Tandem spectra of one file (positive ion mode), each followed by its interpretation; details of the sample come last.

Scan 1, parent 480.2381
(58.0653,91) = C3H8N+, (71.0491,160) = C4H7O+, (81.0698,121) = C6H9+, (91.0541,218) = C7H7+, (109.0646,999) = C7H9O+, (120.0806,209) = C8H10N+, (133.1010,112) = C10H13+, (157.0968,118),
(161.0958,141) = C11H13O+, (173.1322,82) = C13H17+, (194.1173,443) = C11H16NO2+, (258.1485,199) = C16H20NO2+, (306.2786,196), (307.2819,764), (308.2850,128), (338.2114,96) = C22H28NO2+,
(338.2755,88), (453.3063,285)
ID: Composition C28H34NO6+; not identified further. (p = 0.98). RT = 363 s.
Possible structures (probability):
  0.10 CC1CC=CC2C3OC3(C)C(C)C3C(Cc4ccccc4)NC(=O)C23OC(=O)OCCC(C)(O)C1=O as [M+H-H2O]+
  0.07 CC1C=COC(=O)OC23C(O)=NC(Cc4ccccc4)C2C(C)C2(C)OC2C3C=CCC(C)C1=O as [M+H]+
  0.83 none of these

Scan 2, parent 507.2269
(91.0540,29), (105.0333,453) = C7H5O+ benzoyl, (117.0697,208) = C9H9+, (122.0598,77) = C7H8NO+ from *NC(=O)c1ccccc1, (134.0962,69) = C9H12N+, (195.0026,39), (224.1066,184) = C15H14NO+ from *C(Cc1ccccc1)NC(=O)c1ccccc1, (236.1488,25),
(238.1222,999) = C16H16NO+ from *CC(Cc1ccccc1)NC(=O)c1ccccc1, (239.1259,83), (252.1014,34) = C16H14NO2+, (256.1327,250) = C16H18NO2+, (257.1359,22)
ID: [M+H]+ of Asperphenamate (C32H30N2O4); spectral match. O=C(NC(COC(=O)C(Cc1ccccc1)NC(=O)c1ccccc1)Cc1ccccc1)c1ccccc1. RT = 384 s

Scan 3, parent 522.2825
(67.0543,97) = C5H7+, (69.0699,93) = C5H9+, (81.0698,145) = C6H9+, (83.0490,54) = C5H7O+, (83.0854,68) = C6H11+, (88.0391,43) = C3H6NO2+, (93.0698,40), (95.0854,125) = C7H11+,
(97.1010,45) = C7H13+, (100.1120,48) = C6H14N+, (107.0853,39), (109.1010,71) = C8H13+, (123.1167,39), (139.0388,95) = C7H7O3+, (194.1172,59) = C11H16NO2+, (306.2787,59) = C20H36NO+,
(337.2730,999) = C21H37O3+, (338.2765,123)
ID: Composition C24H45NO9P+; not identified further. (p = 0.99). RT = 361 s

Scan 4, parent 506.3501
(58.0653,41) = C3H8N+, (72.0443,166) = C3H6NO+, (72.0807,187) = C4H10N+, (91.0539,43) = C7H7+, (105.0333,445) = C7H5O+, (117.0696,214) = C9H9+, (122.0598,74) = C7H8NO+, (134.0962,64) = C9H12N+,
(195.0026,147), (224.1065,171), (236.1487,337) = C10H22NO5+, (238.1221,999), (256.1327,230), (313.2729,39), (331.1980,61), (337.2729,82) = C21H37O3+,
(488.3350,71), (506.3466,411) = C26H52NO6S+ precursor
ID: Formula only (level 4): ion C26H52NO6S+; adduct uncertain. RT = 383 s

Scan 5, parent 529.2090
(105.0333,54) = C7H5O+ benzoyl, (117.0697,66) = C9H9+, (122.0598,34) = C7H8NO+ from *NC(=O)c1ccccc1, (238.1223,235) = C16H16NO+ from *CC(Cc1ccccc1)NC(=O)c1ccccc1, (260.1042,155) = C16H15NNaO+, (292.0939,999) = C16H15NNaO3+, (293.0972,81), (529.2090,515) = C32H30N2NaO4+ precursor
ID: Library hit: Asperphenamate; C32H30N2O4; [M+Na]+; O=C(NC(COC(=O)C(Cc1ccccc1)NC(=O)c1ccccc1)Cc1ccccc1)c1ccccc1. RT = 384 s

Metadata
Source: Alternaria
MS platform: Q Exactive
Run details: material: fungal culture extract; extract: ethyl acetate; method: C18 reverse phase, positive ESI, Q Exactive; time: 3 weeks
Study: Chemical and Genetic Fungal Diversity
